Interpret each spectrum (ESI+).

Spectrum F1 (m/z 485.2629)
(485.264 100) C23H43NaO7P+ (precursor)
(146.982 29) C2H5NaO4P+
(339.289 22) C21H39O3+
(441.237 4) C21H39NaO6P+ (C2H4O lost)
(176.992 1)
(361.271 1)
Call: Likely formula C23H43O7P ([M+Na]+, ion C23H43NaO7P+). Estimated probability 0.95. Observed at 7.7 min.
Structure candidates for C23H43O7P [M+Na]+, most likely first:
- CCCCCCCCC=CCCCCCCCC(=O)OCC(O)COP1(=O)OCCO1 (in silico) (0.17)
- C=COP(=O)(O)OCC(O)COC(=O)CCCCCCCC=CCCCCCCCC (in silico) (0.03)
- none of these (0.80)

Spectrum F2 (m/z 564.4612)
(564.462 100) C34H62NO5+ (precursor)
(270.279 22) C17H36NO+
(321.206 8) C19H29O4+
(546.453 3) C34H60NO4+ (H2O lost)
(271.283 2)
(382.259 1) C21H36NO5+
(322.210 1)
(547.457 1)
(221.117 1)
Call: Formula C34H61NO5 ([M+H]+), rings plus double bonds: 5. No structure assigned. Observed at 12.5 min.

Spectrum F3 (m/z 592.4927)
(592.494 100) C36H66NO5+ (precursor)
(298.311 25) C19H40NO+
(321.206 7) C19H29O4+
(299.314 4)
(104.107 4) C5H14NO+
(574.484 3) C36H64NO4+ (H2O lost)
(575.487 1)
(322.210 1)
(184.074 1)
(221.117 1)
(316.322 1)
Call: C36H66NO5+ fits the precursor and fragments; [M+H]+ of C36H65NO5. Structure not assigned. Observed at 14.3 min.

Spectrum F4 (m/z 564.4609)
(564.462 100) C34H62NO5+ (precursor)
(270.279 38) C17H36NO+
(508.400 17) C30H54NO5+ (C4H8 lost)
(265.144 5) C15H21O4+
(271.283 4)
(509.403 4)
(507.393 3)
(450.322 3) C26H44NO5+
(546.453 2) C34H60NO4+ (H2O lost)
(221.117 2) C13H17O3+
(237.149 1)
(536.468 1)
(288.290 1)
(165.055 1)
(476.374 1)
Call: Formula only (level 4): C34H61NO5, [M+H]+. Observed at 14.1 min.

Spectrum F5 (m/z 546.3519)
(487.279 100) C23H45NaO7P+ (C3H9N lost)
(146.982 47) C2H5NaO4P+
(341.305 32) C21H41O3+
(104.107 25) C5H14NO+
(527.406 9)
(445.328 5)
(528.409 3)
(184.073 2)
Call: LPC 18:0, C26H54NO7P, [M+Na]+ (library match). Observed at 8.8 min.

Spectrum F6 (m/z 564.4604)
(564.462 100) C34H62NO5+ (precursor)
(270.279 22) C17H36NO+
(321.206 6) C19H29O4+
(546.452 3) C34H60NO4+ (H2O lost)
(271.282 2)
(547.457 1)
(322.209 1)
(288.290 1)
Call: Formula C34H61NO5 ([M+H]+), rings plus double bonds: 5. No structure assigned. Observed at 12.1 min.

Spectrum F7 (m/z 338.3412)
(338.342 100) C22H44NO+ (precursor)
(321.315 39) C22H41O+ (NH3 lost)
(303.305 38) C22H39+ (H2O + NH3 lost)
(97.101 16) C7H13+
(135.117 14) C10H15+
(111.117 13) C8H15+
(149.133 12) C11H17+
(114.091 12) C6H12NO+
(128.107 10) C7H14NO+
(95.085 10)
(109.101 10) C8H13+
(163.148 9) C12H19+
(121.101 8) C9H13+
(142.123 8) C8H16NO+
(123.117 7) C9H15+
(156.138 7) C9H18NO+
(100.075 6)
(139.112 6) C9H15O+
(125.096 6)
(170.154 6) C10H20NO+
(177.164 6) C13H21+
(184.170 6) C11H22NO+
(212.201 6) C13H26NO+
(198.185 5) C12H24NO+
(111.080 5)
(125.132 5) C9H17+
(226.217 5) C14H28NO+
(240.232 5) C15H30NO+ (C7H14 lost)
Call: [M+H]+ of FA 22:1 amide, C22H43NO; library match, given at the level the spectrum supports. Observed at 13.7 min.

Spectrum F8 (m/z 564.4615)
(564.462 100) C34H62NO5+ (precursor)
(270.279 31) C17H36NO+
(508.399 13) C30H54NO5+ (C4H8 lost)
(265.144 4) C15H21O4+
(507.392 3)
(546.452 2) C34H60NO4+ (H2O lost)
(450.322 2) C26H44NO5+
(221.117 2) C13H17O3+
(536.467 1)
(237.149 1)
(288.289 1)
(476.373 1)
Call: Formula C34H61NO5 ([M+H]+), rings plus double bonds: 5. No structure assigned. Observed at 14.2 min.

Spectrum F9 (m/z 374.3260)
(374.326 100) C21H44NO4+ (precursor)
(298.310 55) C19H40NO+ (C2H4O3 lost)
(129.091 10) C7H13O2+
(271.282 10)
(130.094 5)
(103.039 4) C4H7O3+
(270.279 3) C17H36NO+
Call: Tentative composition C21H44NO4+. Estimated probability 0.72. Observed at 10.7 min.

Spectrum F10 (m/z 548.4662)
(548.468 100) C34H62NO4+ (precursor)
(270.279 41) C17H36NO+
(219.175 14) C15H23O+
(271.283 5)
(305.211 3) C19H29O3+
(220.178 1)
(492.405 1)
(288.290 1)
(376.394 1)
Call: The ion is best explained as C34H62NO4+. Observed at 14.6 min.

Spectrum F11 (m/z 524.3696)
(184.073 100) C5H15NO4P+
(104.107 47) C5H14NO+
(524.371 27) C26H55NO7P+ (precursor)
(506.361 13) C26H53NO6P+ (H2O lost)
(341.305 4)
(258.110 4)
(185.077 3)
(507.364 3)
Call: Lipid: LPC 18:0 (C26H54NO7P, [M+H]+). Observed at 8.9 min.

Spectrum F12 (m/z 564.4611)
(564.461 100) C34H62NO5+ (precursor)
(270.279 26) C17H36NO+
(321.206 9) C19H29O4+
(546.453 4) C34H60NO4+ (H2O lost)
(271.283 3)
(382.259 3) C21H36NO5+
(322.209 1)
(547.457 1)
(221.117 1)
(265.143 1)
(104.107 1)
Call: Best formula C34H61NO5 as [M+H]+; not identified further. Observed at 11.9 min.

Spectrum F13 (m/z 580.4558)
(580.457 100) C34H62NO6+ (precursor)
(321.206 78) C19H29O4+
(398.253 25) C21H36NO6+
(221.117 9) C13H17O3+
(104.070 5)
(265.144 4) C15H21O4+
(122.081 2)
(394.258 2)
Call: Level 4: C34H62NO6+. Observed at 8.4 min.

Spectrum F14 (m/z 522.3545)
(184.073 100) C5H15NO4P+
(104.107 46) C5H14NO+
(522.355 26) C26H53NO7P+ (precursor)
(504.345 13) C26H51NO6P+ (H2O lost)
(339.289 4)
(258.110 3)
Call: lysophosphatidylcholine; LPC 18:1; C26H52NO7P; [M+H]+. Observed at 7.8 min.

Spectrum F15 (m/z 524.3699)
(184.073 100) C5H15NO4P+
(104.107 40) C5H14NO+
(524.370 24) C26H55NO7P+ (precursor)
(506.359 11) C26H53NO6P+ (H2O lost)
(198.089 8) C6H17NO4P+
(341.305 3)
(258.110 2)
Call: Lipid: LPC 18:0 (C26H54NO7P, [M+H]+). Observed at 9.5 min.

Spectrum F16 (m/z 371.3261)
(254.248 100) C16H32NO+
(256.263 86) C16H34NO+
(116.070 86) C5H10NO2+
(371.327 63) C21H43N2O3+ (precursor)
(118.086 13) C5H12NO2+
(226.253 7) C15H32N+
(268.264 4) C17H34NO+
(341.316 3)
(244.264 2)
Call: The ion is C21H43N2O3+. Estimated probability 0.93. Observed at 9.5 min.

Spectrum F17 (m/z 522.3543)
(184.073 100) C5H15NO4P+
(104.107 46) C5H14NO+
(522.355 25) C26H53NO7P+ (precursor)
(504.345 13) C26H51NO6P+ (H2O lost)
(339.289 3)
(258.110 3)
Call: [M+H]+ of LPC 18:1, C26H52NO7P (rule-based lipid annotation). Observed at 8.0 min.

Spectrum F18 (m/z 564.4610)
(564.462 100) C34H62NO5+ (precursor)
(270.279 49) C17H36NO+
(508.400 7) C30H54NO5+ (C4H8 lost)
(265.144 6) C15H21O4+
(221.118 5) C13H17O3+
(271.283 3)
(546.453 3) C34H60NO4+ (H2O lost)
Call: Ion C34H62NO5+; neutral C34H61NO5, RDBE 5; structure open. Observed at 13.8 min.

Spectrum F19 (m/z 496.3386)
(184.073 100) C5H15NO4P+
(104.107 48) C5H14NO+
(496.340 27) C24H51NO7P+ (precursor)
(478.330 11) C24H49NO6P+ (H2O lost)
(313.274 4)
(258.110 3)
Call: Level 3: LPC 16:0 | C24H50NO7P | [M+H]+. The spectrum gives chain length, not branching or attachment site. Observed at 7.6 min.

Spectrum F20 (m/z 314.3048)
(314.305 100) C19H40NO2+ (precursor)
(296.294 73) C19H38NO+ (H2O lost)
(100.075 12) C5H10NO+
(270.279 6) C17H36NO+ (C2H4O lost)
(118.086 3) C5H12NO2+
Call: Likely formula C19H39NO2 ([M+H]+, ion C19H40NO2+). Estimated probability 0.88. Observed at 10.0 min.

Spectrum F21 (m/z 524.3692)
(184.073 100) C5H15NO4P+
(104.107 47) C5H14NO+
(524.370 28) C26H55NO7P+ (precursor)
(506.360 13) C26H53NO6P+ (H2O lost)
(341.305 4)
(258.110 3)
Call: [M+H]+ of LPC 18:0, C26H54NO7P (rule-based lipid annotation). Observed at 9.1 min.

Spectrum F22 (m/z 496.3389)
(184.073 100) C5H15NO4P+
(104.107 44) C5H14NO+
(496.340 26) C24H51NO7P+ (precursor)
(478.329 11) C24H49NO6P+ (H2O lost)
(313.274 4)
(258.110 3)
Call: lysophosphatidylcholine; LPC 16:0; C24H50NO7P; [M+H]+. Observed at 7.8 min.

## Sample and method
Organism: Homo sapiens
Preparation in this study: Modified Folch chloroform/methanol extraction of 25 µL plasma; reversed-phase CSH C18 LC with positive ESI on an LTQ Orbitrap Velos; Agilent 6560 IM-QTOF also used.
Material: plasma
Extract: modified Folch chloroform/methanol
Method: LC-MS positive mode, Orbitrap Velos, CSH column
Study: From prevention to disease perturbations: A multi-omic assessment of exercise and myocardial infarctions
